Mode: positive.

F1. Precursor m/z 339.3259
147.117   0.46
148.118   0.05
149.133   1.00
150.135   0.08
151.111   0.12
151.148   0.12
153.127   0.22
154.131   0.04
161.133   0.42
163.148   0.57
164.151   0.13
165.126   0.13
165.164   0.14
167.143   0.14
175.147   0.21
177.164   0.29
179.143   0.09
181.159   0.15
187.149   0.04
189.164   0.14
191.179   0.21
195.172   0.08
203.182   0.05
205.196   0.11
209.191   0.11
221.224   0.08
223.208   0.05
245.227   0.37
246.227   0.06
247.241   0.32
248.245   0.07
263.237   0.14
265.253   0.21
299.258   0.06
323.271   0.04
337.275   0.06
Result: C22H43O2+; most likely C22H42O2 as [M+H]+. No structure assigned. RT = 4.7 min

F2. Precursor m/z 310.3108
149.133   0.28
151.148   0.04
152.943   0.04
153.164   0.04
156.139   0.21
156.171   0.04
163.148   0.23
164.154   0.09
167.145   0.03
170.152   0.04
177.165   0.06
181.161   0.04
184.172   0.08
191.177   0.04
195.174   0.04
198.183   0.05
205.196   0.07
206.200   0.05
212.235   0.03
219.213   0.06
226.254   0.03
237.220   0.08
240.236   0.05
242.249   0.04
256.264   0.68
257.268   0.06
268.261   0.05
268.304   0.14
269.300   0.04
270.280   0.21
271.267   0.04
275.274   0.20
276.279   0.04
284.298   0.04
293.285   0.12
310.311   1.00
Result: Composition C20H40NO+; not identified further. RT = 5.1 min

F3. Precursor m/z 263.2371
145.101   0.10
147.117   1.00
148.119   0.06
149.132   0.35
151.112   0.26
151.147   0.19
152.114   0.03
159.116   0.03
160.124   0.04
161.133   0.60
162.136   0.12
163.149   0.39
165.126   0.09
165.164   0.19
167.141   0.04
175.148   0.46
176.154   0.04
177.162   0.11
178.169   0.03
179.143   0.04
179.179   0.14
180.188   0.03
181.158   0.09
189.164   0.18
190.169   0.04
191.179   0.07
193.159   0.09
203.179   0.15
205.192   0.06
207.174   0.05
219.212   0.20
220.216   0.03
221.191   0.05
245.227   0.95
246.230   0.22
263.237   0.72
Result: Composition C18H31O+; not identified further. May be an in-source fragment. RT = 4.6 min

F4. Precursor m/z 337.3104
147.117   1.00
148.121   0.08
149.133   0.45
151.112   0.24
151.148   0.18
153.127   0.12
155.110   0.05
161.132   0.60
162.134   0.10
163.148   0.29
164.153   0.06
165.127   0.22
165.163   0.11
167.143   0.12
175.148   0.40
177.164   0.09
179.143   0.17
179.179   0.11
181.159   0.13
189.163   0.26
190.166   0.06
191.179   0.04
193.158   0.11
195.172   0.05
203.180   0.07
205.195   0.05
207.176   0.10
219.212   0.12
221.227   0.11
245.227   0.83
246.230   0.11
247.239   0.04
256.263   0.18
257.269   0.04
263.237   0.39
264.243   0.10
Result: C22H41O2+; most likely C22H40O2 as [M+H]+. No structure assigned. Likely class: Fatty Acyls. RT = 5.0 min

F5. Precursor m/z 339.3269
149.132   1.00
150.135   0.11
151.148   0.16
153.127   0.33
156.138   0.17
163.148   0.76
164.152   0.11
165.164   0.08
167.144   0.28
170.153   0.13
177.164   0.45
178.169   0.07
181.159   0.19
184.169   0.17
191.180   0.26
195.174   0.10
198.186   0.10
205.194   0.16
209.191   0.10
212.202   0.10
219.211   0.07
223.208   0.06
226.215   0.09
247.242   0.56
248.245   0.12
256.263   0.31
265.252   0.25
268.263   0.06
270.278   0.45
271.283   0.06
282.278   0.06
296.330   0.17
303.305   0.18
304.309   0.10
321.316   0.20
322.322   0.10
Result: C22H43O2+; most likely C22H42O2 as [M+H]+. No structure assigned. Likely class: Fatty Acyls. RT = 5.4 min

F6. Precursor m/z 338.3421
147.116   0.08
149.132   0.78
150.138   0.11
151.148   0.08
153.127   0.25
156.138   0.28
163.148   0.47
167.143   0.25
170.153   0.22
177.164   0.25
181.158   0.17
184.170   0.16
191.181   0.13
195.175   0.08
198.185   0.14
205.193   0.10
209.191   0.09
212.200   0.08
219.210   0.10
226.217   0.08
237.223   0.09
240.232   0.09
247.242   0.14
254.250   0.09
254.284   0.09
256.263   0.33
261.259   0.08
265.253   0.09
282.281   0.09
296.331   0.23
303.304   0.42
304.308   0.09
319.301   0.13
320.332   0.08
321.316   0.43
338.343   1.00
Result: Composition C22H44NO+; not identified further. RT = 5.2 min

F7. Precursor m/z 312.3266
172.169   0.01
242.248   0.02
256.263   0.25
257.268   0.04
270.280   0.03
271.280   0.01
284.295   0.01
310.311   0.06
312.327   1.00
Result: Composition C20H42NO+; not identified further. RT = 5.2 min

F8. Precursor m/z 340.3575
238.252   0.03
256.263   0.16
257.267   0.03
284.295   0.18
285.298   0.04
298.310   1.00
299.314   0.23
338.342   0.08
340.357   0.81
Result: Composition C22H46NO+; not identified further. Likely class: Fatty Acyls. RT = 6.2 min

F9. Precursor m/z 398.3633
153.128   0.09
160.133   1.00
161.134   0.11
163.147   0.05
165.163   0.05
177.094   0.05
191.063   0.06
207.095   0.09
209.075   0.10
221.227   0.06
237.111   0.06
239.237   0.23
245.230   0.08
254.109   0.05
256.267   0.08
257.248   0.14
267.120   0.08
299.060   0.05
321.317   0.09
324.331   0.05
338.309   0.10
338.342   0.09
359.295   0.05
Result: Composition C24H48NO3+; not identified further. RT = 5.7 min

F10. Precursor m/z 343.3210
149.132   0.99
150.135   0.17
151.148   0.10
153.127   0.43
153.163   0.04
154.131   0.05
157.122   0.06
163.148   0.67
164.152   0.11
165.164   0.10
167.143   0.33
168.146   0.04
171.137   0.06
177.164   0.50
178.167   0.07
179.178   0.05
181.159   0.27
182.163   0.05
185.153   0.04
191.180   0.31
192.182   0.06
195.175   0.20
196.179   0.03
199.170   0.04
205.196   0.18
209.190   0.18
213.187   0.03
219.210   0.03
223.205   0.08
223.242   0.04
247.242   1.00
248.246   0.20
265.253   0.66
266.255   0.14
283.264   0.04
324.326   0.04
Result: C21H43O3+; most likely C21H42O3 as [M+H]+. No structure assigned. Likely class: Fatty Acyls. RT = 5.0 min

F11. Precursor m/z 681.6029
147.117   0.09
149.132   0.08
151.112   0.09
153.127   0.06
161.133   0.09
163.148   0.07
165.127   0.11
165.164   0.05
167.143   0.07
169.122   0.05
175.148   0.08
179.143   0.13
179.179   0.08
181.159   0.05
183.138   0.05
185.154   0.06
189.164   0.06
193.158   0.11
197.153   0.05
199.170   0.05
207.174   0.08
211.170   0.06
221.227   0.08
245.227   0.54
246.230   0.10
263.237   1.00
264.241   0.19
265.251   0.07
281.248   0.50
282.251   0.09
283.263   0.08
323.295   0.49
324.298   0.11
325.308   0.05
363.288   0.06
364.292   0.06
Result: Composition C42H81O6+; not identified further. Likely class: Fatty Acyls. RT = 4.6 min

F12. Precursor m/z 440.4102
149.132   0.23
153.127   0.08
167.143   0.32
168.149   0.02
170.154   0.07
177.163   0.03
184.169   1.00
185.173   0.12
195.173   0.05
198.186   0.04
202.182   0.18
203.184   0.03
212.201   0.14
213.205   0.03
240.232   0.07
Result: C27H54NO3+; most likely C27H53NO3 as [M+H]+. No structure assigned. Likely class: Fatty Acyls. RT = 6.1 min.
Chance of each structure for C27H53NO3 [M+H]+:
- CCCCCCCCCCCCCCCC(=O)OC(CCCCCCCC)CC(N)=O (in silico) (12%)
- something else (88%)

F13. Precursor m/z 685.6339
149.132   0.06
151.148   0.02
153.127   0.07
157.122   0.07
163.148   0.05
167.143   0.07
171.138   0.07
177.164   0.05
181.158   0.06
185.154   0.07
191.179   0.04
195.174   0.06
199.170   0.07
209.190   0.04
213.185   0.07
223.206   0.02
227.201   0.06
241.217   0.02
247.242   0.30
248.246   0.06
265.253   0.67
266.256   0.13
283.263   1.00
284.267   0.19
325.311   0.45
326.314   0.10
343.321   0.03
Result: Composition C42H85O6+; not identified further. Likely class: Fatty Acyls. RT = 5.0 min

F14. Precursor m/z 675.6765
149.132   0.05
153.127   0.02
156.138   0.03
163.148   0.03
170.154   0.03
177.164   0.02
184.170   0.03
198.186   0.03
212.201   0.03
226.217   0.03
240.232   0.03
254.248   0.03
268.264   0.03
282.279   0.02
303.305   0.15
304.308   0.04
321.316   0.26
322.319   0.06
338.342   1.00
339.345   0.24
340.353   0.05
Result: Composition C44H87N2O2+; not identified further. Likely class: Fatty Acyls. RT = 5.8 min

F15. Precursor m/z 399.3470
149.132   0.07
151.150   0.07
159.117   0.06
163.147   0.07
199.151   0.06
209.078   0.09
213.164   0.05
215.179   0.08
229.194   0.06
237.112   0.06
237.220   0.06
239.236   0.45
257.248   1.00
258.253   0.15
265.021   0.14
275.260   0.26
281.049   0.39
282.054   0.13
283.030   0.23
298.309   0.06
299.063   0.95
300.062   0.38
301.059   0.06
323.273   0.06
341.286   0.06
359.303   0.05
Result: [M+H]+ of C24H46O4; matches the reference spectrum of CCCCCCCCCCCCCCCC(=O)OC(CCCCC)CC(=O)O. The spectrum does not place double bonds or branches. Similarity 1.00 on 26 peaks. RT = 6.0 min

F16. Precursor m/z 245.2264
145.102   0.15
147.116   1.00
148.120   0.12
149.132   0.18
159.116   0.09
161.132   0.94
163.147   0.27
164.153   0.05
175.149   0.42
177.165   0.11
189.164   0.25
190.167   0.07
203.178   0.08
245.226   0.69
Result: Composition C18H29+; not identified further. May be an in-source fragment. Co-elutes with F11, which gives this ion as a fragment: possibly formed in the source. RT = 4.6 min

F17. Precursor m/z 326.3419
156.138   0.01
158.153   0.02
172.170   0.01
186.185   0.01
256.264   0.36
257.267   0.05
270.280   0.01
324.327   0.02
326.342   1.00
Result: Composition C21H44NO+; not identified further. Likely class: Fatty Acyls. RT = 5.1 min

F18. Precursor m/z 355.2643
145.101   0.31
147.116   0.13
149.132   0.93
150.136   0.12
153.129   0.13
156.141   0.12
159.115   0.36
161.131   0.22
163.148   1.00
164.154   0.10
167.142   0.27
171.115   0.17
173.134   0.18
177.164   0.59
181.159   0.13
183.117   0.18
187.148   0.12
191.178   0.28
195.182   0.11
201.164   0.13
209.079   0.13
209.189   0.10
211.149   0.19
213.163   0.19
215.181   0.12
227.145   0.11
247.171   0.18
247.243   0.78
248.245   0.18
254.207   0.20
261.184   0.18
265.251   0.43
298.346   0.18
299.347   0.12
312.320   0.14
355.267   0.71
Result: Composition C24H35O2+; not identified further. RT = 5.3 min

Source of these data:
MS platform: maXis
This injection: material: synthetic acyl ester mixture with fatty acid C16:0; run type: standard; method: LC-MS/MS, maXis Q-ToF, positive mode
Study: Synthetic mixtures of acyl esters
MassIVE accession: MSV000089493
